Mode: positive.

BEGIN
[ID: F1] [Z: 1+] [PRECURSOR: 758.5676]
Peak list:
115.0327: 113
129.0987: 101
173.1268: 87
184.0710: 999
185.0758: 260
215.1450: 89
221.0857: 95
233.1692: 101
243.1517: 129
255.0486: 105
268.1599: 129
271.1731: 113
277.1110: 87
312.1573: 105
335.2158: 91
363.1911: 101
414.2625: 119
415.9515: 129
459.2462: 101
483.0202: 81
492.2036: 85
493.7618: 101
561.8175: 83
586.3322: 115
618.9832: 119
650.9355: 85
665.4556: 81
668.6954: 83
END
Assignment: Fragments are those of a phosphatidylcholine. Mass fits PC 34:2, C42H80NO8P, as [M+H]+. Only the total of carbons and double bonds is known. RT 292 s.
Fragment ions: 459.2462 C23H40O7P+; 363.1911 C17H32O6P+

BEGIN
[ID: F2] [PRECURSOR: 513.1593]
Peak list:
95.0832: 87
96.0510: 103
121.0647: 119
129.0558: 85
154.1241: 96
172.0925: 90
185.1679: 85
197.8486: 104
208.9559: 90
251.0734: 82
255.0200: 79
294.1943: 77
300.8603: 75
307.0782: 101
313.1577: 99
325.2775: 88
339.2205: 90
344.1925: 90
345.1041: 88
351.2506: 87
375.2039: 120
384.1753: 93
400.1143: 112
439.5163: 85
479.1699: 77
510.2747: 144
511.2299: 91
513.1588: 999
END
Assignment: Unassigned. RT 316 s.

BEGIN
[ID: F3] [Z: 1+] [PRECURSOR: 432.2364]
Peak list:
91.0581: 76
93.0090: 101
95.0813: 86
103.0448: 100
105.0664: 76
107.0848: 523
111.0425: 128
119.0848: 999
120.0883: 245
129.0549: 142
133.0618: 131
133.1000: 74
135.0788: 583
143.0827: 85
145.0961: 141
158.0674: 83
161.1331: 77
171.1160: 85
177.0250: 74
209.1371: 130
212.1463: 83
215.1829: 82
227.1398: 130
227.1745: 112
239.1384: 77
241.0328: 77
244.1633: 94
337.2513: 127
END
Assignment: Composition C24H34NO6+; not identified further. Estimated probability 0.99. RT 318 s.
Fragment ions: 209.1371 C9H21O5+; 171.1160 C13H15+; 135.0788 C9H11O+; 133.1000 C10H13+; 129.0549 C6H9O3+; 119.0848 C9H11+; 111.0425 C6H7O2+; 107.0848 C8H11+

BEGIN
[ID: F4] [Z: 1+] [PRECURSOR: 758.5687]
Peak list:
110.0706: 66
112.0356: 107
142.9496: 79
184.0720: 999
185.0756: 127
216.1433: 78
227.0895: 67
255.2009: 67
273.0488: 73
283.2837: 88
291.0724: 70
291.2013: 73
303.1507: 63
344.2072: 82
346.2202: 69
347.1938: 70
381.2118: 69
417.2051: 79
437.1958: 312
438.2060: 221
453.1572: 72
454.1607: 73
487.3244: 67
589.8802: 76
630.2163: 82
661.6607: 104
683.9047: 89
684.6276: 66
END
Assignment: Fragments are those of a phosphatidylcholine. Mass fits PC 34:2, C42H80NO8P, as [M+H]+. Sum composition; the individual chains are not resolved. RT 353 s.
Fragment ions: 227.0895 C11H15O5+

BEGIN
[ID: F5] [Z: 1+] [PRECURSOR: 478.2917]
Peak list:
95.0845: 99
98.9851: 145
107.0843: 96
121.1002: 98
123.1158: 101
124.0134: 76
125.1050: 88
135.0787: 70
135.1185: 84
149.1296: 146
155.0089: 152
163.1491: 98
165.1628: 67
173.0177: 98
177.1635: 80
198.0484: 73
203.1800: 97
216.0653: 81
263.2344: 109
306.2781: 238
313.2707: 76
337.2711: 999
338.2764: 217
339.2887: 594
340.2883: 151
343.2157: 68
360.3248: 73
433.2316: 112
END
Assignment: lysophosphatidylethanolamine; LPE 18:2; C23H44NO7P; [M+H]+. RT 392 s.
Fragment ions: 433.2316 C21H38O7P+; 339.2887 C21H39O3+; 337.2711 C21H37O3+; 313.2707 C19H37O3+; 306.2781 C20H36NO+; 263.2344 C18H31O+; 216.0653 C12H10NO3+; 203.1800 C15H23+; 177.1635 C13H21+; 165.1628 C12H21+; 155.0089 C3H8O5P+; 123.1158 C9H15+; 121.1002 C9H13+; 107.0843 C8H11+; 95.0845 C7H11+

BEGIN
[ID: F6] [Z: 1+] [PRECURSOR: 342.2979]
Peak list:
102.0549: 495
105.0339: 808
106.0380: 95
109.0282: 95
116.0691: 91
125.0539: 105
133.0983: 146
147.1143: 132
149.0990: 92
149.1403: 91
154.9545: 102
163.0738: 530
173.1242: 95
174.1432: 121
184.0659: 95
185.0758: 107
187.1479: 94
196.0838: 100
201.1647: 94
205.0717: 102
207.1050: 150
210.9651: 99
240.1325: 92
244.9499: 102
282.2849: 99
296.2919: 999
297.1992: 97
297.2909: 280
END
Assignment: Composition C20H40NO3+; not identified further. Estimated probability 0.94. RT 413 s.
Fragment ions: 296.2919 C19H38NO+; 187.1479 C14H19+; 116.0691 C5H10NO2+; 109.0282 C6H5O2+; 105.0339 C7H5O+; 102.0549 C4H8NO2+

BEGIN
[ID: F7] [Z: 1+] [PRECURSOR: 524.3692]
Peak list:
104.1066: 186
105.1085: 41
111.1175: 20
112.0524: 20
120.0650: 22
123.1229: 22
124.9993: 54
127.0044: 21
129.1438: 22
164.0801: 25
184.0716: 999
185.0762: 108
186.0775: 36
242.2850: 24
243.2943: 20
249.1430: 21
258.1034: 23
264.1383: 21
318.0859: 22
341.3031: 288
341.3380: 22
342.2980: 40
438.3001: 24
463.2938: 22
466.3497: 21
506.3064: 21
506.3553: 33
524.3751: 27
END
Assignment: LPC 18:0, C26H54NO7P, [M+H]+; lysophosphatidylcholine by its class-specific fragments. RT 422 s.
Fragment ions: 524.3751 C26H55NO7P+ (precursor); 342.2980 C20H40NO3+; 341.3031 C21H41O3+; 124.9993 C2H6O4P+; 104.1066 C5H14NO+

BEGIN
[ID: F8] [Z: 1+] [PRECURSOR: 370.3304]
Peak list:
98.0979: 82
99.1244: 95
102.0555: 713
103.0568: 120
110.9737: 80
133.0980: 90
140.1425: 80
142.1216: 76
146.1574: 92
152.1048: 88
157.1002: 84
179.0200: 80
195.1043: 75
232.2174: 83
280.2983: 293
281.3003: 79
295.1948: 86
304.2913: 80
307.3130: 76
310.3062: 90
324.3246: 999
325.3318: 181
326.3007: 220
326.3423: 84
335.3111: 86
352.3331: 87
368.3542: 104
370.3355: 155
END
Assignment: Composition C22H44NO3+; not identified further. Estimated probability 0.97. RT 462 s.
Fragment ions: 326.3423 C21H44NO+; 324.3246 C21H42NO+; 280.2983 C19H38N+; 157.1002 C12H13+; 142.1216 C8H16NO+; 140.1425 C9H18N+; 102.0555 C4H8NO2+

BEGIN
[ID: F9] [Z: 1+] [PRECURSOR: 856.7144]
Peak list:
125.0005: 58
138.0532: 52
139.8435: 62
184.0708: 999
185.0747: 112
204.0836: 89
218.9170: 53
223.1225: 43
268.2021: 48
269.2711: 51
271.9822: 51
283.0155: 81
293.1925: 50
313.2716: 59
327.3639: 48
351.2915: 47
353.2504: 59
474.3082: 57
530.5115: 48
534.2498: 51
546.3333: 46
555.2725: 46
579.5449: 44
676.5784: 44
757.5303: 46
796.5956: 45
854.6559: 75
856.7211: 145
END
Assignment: Lipid: PC O-42:2 (C50H98NO7P, [M+H]+). RT 483 s.
Fragment ions: 856.7211 C50H99NO7P+ (precursor); 530.5115 C32H68NO4+; 313.2716 C19H37O3+; 268.2021 C12H31NO3P+; 125.0005 C2H6O4P+

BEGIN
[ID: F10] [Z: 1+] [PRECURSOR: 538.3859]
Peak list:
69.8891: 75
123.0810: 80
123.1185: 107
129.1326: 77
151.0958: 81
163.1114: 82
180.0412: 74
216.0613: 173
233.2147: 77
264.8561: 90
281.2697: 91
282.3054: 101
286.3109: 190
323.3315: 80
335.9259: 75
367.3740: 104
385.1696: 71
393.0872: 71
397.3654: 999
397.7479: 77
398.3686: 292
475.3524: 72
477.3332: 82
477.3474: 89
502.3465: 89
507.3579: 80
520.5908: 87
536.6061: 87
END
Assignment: Lipid: LPE 22:0 (C27H56NO7P, [M+H]+). Branching and the place of the chain on the backbone are not determined. RT 503 s.
Fragment ions: 477.3332 C25H50O6P+; 475.3524 C26H52O5P+; 397.3654 C25H49O3+; 323.3315 C22H43O+; 286.3109 C18H40NO+; 216.0613 C5H15NO6P+; 180.0412 C5H11NO4P+; 163.1114 C11H15O+; 151.0958 C6H15O4+; 123.0810 C8H11O+

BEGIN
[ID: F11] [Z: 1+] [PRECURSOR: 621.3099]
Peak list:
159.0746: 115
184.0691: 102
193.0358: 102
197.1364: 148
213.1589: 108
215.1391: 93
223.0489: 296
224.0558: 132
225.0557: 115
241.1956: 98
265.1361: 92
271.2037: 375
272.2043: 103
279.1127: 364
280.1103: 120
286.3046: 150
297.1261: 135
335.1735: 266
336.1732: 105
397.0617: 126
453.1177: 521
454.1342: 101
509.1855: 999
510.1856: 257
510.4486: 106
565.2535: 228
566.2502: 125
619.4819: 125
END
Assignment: Likely formula C33H50O7P2 ([M+H]+, ion C33H51O7P2+). Estimated probability 0.94. RT 548 s.
Fragment ions: 566.2502 C29H44O7P2+•; 509.1855 C25H35O7P2+; 453.1177 C21H27O7P2+; 280.1103 C18H16O3+•; 271.2037 C19H27O+; 241.1956 C18H25+; 223.0489 C4H17O6P2+
Structure candidates for C33H50O7P2 [M+H]+, most likely first: CC(C)(C)c1ccc(OP2OCC3(CO2)COP(=O)(Oc2ccc(C(C)(C)C)cc2C(C)(C)C)OC3)c(C(C)(C)C)c1 (45%); something else (55%)

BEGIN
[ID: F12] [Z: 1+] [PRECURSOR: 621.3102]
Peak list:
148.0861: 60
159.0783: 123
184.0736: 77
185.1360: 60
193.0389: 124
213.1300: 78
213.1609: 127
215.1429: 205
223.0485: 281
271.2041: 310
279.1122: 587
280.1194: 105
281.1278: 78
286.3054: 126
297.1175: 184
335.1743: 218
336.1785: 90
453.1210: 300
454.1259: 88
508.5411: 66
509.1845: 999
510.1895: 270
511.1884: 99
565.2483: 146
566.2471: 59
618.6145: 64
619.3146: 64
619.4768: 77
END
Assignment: Likely formula C33H50O7P2 ([M+H]+, ion C33H51O7P2+). Estimated probability 0.95. RT 549 s.
Fragment ions: 565.2483 C29H43O7P2+; 509.1845 C25H35O7P2+; 453.1210 C21H27O7P2+; 281.1278 C15H22O3P+; 280.1194 C15H21O3P+•; 271.2041 C19H27O+; 223.0485 C4H17O6P2+; 215.1429 C15H19O+; 193.0389 C3H15O5P2+
Structure candidates for C33H50O7P2 [M+H]+, most likely first: CC(C)(C)c1ccc(OP2OCC3(CO2)COP(=O)(Oc2ccc(C(C)(C)C)cc2C(C)(C)C)OC3)c(C(C)(C)C)c1 (45%); something else (55%)

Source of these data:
Organism listed for the study: Homo sapiens
Mass spectrometer: maXis
This injection: dose: pH 8
Study: WinCF pH Experiment Dec 2015
